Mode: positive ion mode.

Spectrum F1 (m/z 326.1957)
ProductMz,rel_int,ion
60.0812,14,C3H10N+
85.0284,50,C4H5O2+
93.0698,3,C7H9+
95.0855,11,C7H11+
105.0698,5,C8H9+
109.0647,3,C7H9O+
109.1011,4,C8H13+
119.0854,6,C9H11+
121.0284,2,
121.0648,4,C8H9O+
123.0803,4,C8H11O+
137.0961,15,C9H13O+ (loss of C8H15NO4)
144.1018,8,C7H14NO2+ (loss of C10H14O3)
145.0649,2,
147.0804,5,C10H11O+ (loss of C7H17NO4)
165.0910,33,C10H13O2+ (loss of C7H15NO3)
166.0943,2,
177.0545,2,C10H9O3+ (loss of C7H19NO2)
183.1015,35,C10H15O3+ (loss of C7H13NO2)
184.1043,2,
267.1225,5,C14H19O5+ (loss of C3H9N)
326.1958,100,precursor
-> Fragments are those of a acylcarnitine. Mass fits CAR 10:3;O, C17H27NO5, as [M+H]+. Only the carbons, unsaturation and extra oxygens of the chain are known. Retention 185 s.

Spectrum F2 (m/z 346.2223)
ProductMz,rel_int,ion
60.0812,20,C3H10N+
69.0702,7,C5H9+
81.0699,9,C6H9+
85.0285,73,C4H5O2+
93.0698,7,C7H9+
95.0855,10,C7H11+
107.0855,11,C8H11+
109.1012,9,C8H13+
121.1010,16,C9H13+
135.1166,8,C10H15+
139.1117,47,C9H15O+
144.1018,8,C7H14NO2+
149.0963,7,C10H13O+ (loss of C7H19NO5)
153.1272,8,C10H17O+ (loss of C7H15NO5)
157.1224,12,C9H17O2+ (loss of C8H15NO4)
167.1068,11,C10H15O2+ (loss of C7H17NO4)
185.1171,11,C10H17O3+ (loss of C7H15NO3)
203.1276,34,C10H19O4+ (loss of C7H13NO2)
229.1950,11,
241.1432,17,C13H21O4+ (loss of C4H11NO2)
287.1479,13,C14H23O6+ (loss of C3H9N)
346.2226,100,precursor
-> Fragments are those of a acylcarnitine. Mass fits CAR 10:1;O2, C17H31NO6, as [M+H]+. Retention 186 s.

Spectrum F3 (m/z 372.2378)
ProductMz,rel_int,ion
60.0812,18,C3H10N+
67.0545,12,C5H7+
71.0494,6,C4H7O+
79.0544,7,C6H7+
81.0700,34,C6H9+
85.0284,29,C4H5O2+
91.0541,6,C7H7+
105.0698,10,C8H9+
107.0854,9,C8H11+
109.1011,8,C8H13+
121.1011,5,C9H13+
123.1167,16,C9H15+
133.1011,30,C10H13+
144.1018,7,C7H14NO2+
151.1117,11,C10H15O+
169.1222,8,C10H17O2+
213.0756,7,C10H13O5+ (loss of C9H21NO)
239.0912,5,
295.1530,6,C16H23O5+ (loss of C3H11NO)
336.2527,7,
354.2636,5,
372.2380,100,precursor
-> Lipid: CAR 12:2;O2 (C19H33NO6, [M+H]+). The places of the oxygens and of any double bond are not determined. Retention 187 s.

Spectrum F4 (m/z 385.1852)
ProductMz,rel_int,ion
69.0337,3,
81.0699,2,
107.0854,10,C8H11+
109.0648,2,
109.1012,3,
114.0661,16,
121.1011,6,C9H13+
133.1011,100,C10H13+
134.1044,4,
135.0802,4,
137.0960,43,C9H13O+
149.1325,10,C11H17+
150.0912,7,
163.1480,2,
164.1070,3,
170.0599,7,
173.1324,8,C13H17+
191.1429,42,C13H19O+ (loss of C6H10O7)
192.1461,3,
209.1149,4,
209.1533,2,
210.1122,3,
-> Likely formula C19H28O8 ([M+H]+, ion C19H29O8+). Retention 187 s.
Ranked candidates for C19H28O8 [M+H]+: 13% CC1=CC(=O)CC(C)(C)C1C=CC(C)OC1OC(C(=O)O)C(O)C(O)C1O (in silico); 87% other

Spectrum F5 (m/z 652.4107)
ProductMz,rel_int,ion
73.0650,2,C4H9O+
87.0441,15,C4H7O2+
89.0597,100,C4H9O2+
90.0629,2,
107.0702,2,
117.0908,2,C6H13O2+
131.0703,4,C6H11O3+
133.0858,55,C6H13O3+
134.0891,2,
170.0601,2,
175.0964,2,C8H15O4+
177.1120,13,C8H17O4+
221.1384,1,C10H21O5+
447.3472,2,
-> [M+NH4]+ of C28H58O15. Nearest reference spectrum HO-PEG14-OH, OCCOCCOCCOCCOCCOCCOCCOCCOCCOCCOCCOCCOCCOCCO; the fit is partial, so an isomer is as likely. Retention 187 s.

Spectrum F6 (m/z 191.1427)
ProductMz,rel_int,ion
61.0401,36,
69.0701,18,C5H9+ (loss of C8H10O)
79.0543,18,C6H7+ (loss of C7H12O)
84.0444,18,
93.0697,24,C7H9+ (loss of C6H10O)
105.0698,21,C8H9+ (loss of C5H10O)
107.0492,25,C7H7O+ (loss of C6H12)
107.0855,54,C8H11+ (loss of C5H8O)
117.0698,25,C9H9+ (loss of C4H10O)
121.1012,35,C9H13+ (loss of C4H6O)
130.0504,28,
130.0650,82,
131.0853,50,C10H11+ (loss of C3H8O)
133.1011,100,C10H13+ (loss of C3H6O)
145.1011,80,C11H13+ (loss of C2H6O)
146.0600,43,
149.0963,22,C10H13O+ (loss of C3H6)
150.0073,75,
168.0182,34,
173.0966,21,
173.1325,28,C13H17+ (loss of H2O)
191.1427,58,precursor
-> Composition C13H19O+; not identified further. Retention 188 s.

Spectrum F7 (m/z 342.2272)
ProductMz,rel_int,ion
60.0812,23,C3H10N+
71.0494,14,C4H7O+
72.0810,4,C4H10N+
81.0700,13,C6H9+
85.0285,66,C4H5O2+
93.0699,11,C7H9+
95.0855,31,C7H11+
105.0698,5,C8H9+
107.0855,9,C8H11+
119.0854,8,C9H11+
121.1011,25,C9H13+
123.0803,5,C8H11O+
135.1167,20,C10H15+
139.1116,11,C9H15O+
144.1019,8,C7H14NO2+ (loss of C11H18O3)
145.1011,22,C11H13+ (loss of C7H19NO5)
153.1273,9,C10H17O+ (loss of C8H15NO4)
155.1179,5,
163.1117,25,C11H15O+ (loss of C7H17NO4)
181.1223,16,C11H17O2+ (loss of C7H15NO3)
183.1126,8,
342.2275,100,precursor
-> Level 3: CAR 11:2;O | C18H31NO5 | [M+H]+. Retention 188 s.

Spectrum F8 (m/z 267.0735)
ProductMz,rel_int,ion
84.0808,3,
95.0856,3,
98.0212,100,C2H5NNaO2+ (loss of C11H7NO)
107.0491,16,C7H7O+ (loss of C6H5N2NaO2)
121.0646,3,
129.1023,8,
133.0647,6,C9H9O+ (loss of C4H3N2NaO2)
147.0807,5,C10H11O+ (loss of C3HN2NaO2)
149.0962,7,
159.0804,3,
165.0547,4,
170.0600,81,C11H8NO+ (loss of C2H4NNaO2)
171.0632,4,
192.0419,75,C11H7NNaO+ (loss of C2H5NO2)
193.0455,4,
203.1063,5,
207.1010,7,
209.1156,2,
221.1178,2,
231.1013,4,
249.1119,3,
267.0736,73,precursor
-> Likely formula C13H12N2O3 ([M+Na]+, ion C13H12N2NaO3+). Retention 189 s.
Ranked candidates for C13H12N2O3 [M+Na]+: 18% Indolyl-3-acryloylglycine, O=C(O)CNC(=O)C=Cc1c[nH]c2ccccc12; 18% 2-[3-(1H-indol-2-yl)prop-2-enoylamino]acetic acid, O=C(O)CNC(=O)C=Cc1cc2ccccc2[nH]1; 64% other

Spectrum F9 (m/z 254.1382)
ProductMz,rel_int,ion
55.0183,3,
55.0547,16,C4H7+ (loss of C9H13NO4)
69.0338,4,C4H5O+ (loss of C9H15NO3)
69.0701,3,
79.0542,2,
81.0336,3,
81.0700,4,C6H9+ (loss of C7H11NO4)
83.0605,8,
83.0856,7,C6H11+ (loss of C7H9NO4)
84.0444,42,C4H6NO+ (loss of C9H14O3)
97.1012,23,C7H13+ (loss of C6H7NO4)
101.0708,4,
102.0549,11,C4H8NO2+ (loss of C9H12O2)
107.0854,4,
125.0960,54,C8H13O+ (loss of C5H7NO3)
130.0498,100,C5H8NO3+ (loss of C8H12O)
131.0533,2,
142.1226,17,C8H16NO+ (loss of C5H4O3)
180.1381,11,C11H18NO+ (loss of C2H2O3)
188.0703,3,
226.1437,3,
254.1380,6,precursor
-> Composition C13H20NO4+; not identified further. Retention 190 s.

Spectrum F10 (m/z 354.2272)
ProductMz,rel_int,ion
60.0812,21,C3H10N+
79.0546,5,C6H7+
81.0699,5,C6H9+
83.0493,5,C5H7O+
85.0284,94,C4H5O2+
91.0541,14,C7H7+
93.0699,8,C7H9+
105.0698,20,C8H9+
107.0855,5,C8H11+
119.0855,6,C9H11+
131.0858,9,C10H11+
133.1011,46,C10H13+
137.0598,5,C8H9O2+
142.0319,7,
144.1018,6,C7H14NO2+
145.0521,10,C9H7NO+•
147.1166,9,C11H15+
157.0496,5,C7H9O4+ (loss of C12H23NO)
175.1115,11,C12H15O+ (loss of C7H17NO4)
192.0478,7,
283.1319,5,
354.2275,100,precursor
-> CAR 12:3;O, C19H31NO5, [M+H]+; acylcarnitine by its class-specific fragments. Only the carbons, unsaturation and extra oxygens of the chain are known. Retention 190 s.

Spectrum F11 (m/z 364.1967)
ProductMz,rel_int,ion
81.0699,7,C6H9+
85.0284,6,C4H5O2+
93.0698,29,C7H9+
95.0854,14,C7H11+
107.0854,56,C8H11+
108.0887,2,
109.1010,2,C8H13+
113.0232,3,
123.0803,2,C8H11O+
131.0337,3,
135.1166,100,C10H15+
136.1200,5,
137.1323,3,
141.0180,22,C6H5O4+
153.1272,63,C10H17O+
154.1305,3,
159.0287,4,C6H7O5+
165.1272,2,
247.1324,2,
265.1429,4,
293.1375,3,
311.1478,4,C16H23O6+ (loss of 2 H2O + NH3)
-> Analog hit: 2-(hydroxymethyl)-6-[4-(hydroxymethyl)-1-propan-2-ylcyclohex-3-en-1-yl]oxyoxane-3,4,5-triol | CC(C)C1(OC2OC(CO)C(O)C(O)C2O)CC=C(CO)CC1 | [M+NH4]+ | delta +13.9793 | +O -H2. (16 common, 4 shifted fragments) Ion C16H30NO8+, neutral C16H26O8. Most simply CH2 oxidized to a carbonyl, position undetermined. The formula is firmer than the structure. Retention 191 s.

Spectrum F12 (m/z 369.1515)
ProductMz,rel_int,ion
60.0812,3,
85.0284,10,C4H5O2+
105.0696,2,
107.0490,1,
114.0660,3,
119.0853,4,C9H11+
133.1010,1,
147.0800,2,
161.0960,2,
163.0001,4,C6H4NaO4+
181.0106,4,C6H6NaO5+ (loss of C10H20O3)
189.0910,2,
193.1198,90,C10H18NaO2+ (loss of C6H8O6)
194.1233,5,
199.0211,16,C6H8NaO6+ (loss of C10H18O2)
217.0318,3,
369.1519,100,precursor
-> Likely formula C16H26O8 ([M+Na]+, ion C16H26NaO8+). Retention 192 s.

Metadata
Sample origin: Homo sapiens
Mass spectrometer: Q Exactive
Study design: Urine from children with or without type 1 diabetes and with normal weight or overweight was profiled by untargeted LC-MS/MS. The dataset served as a test set for Ion Identity Molecular Networking. Solvent blanks were included.
Sample metadata: material: urine; clinical group: type 1 diabetes, overweight; method: C18 RP-UHPLC, positive mode, Q Exactive
Title: IIN - Seed Urine Data
MassIVE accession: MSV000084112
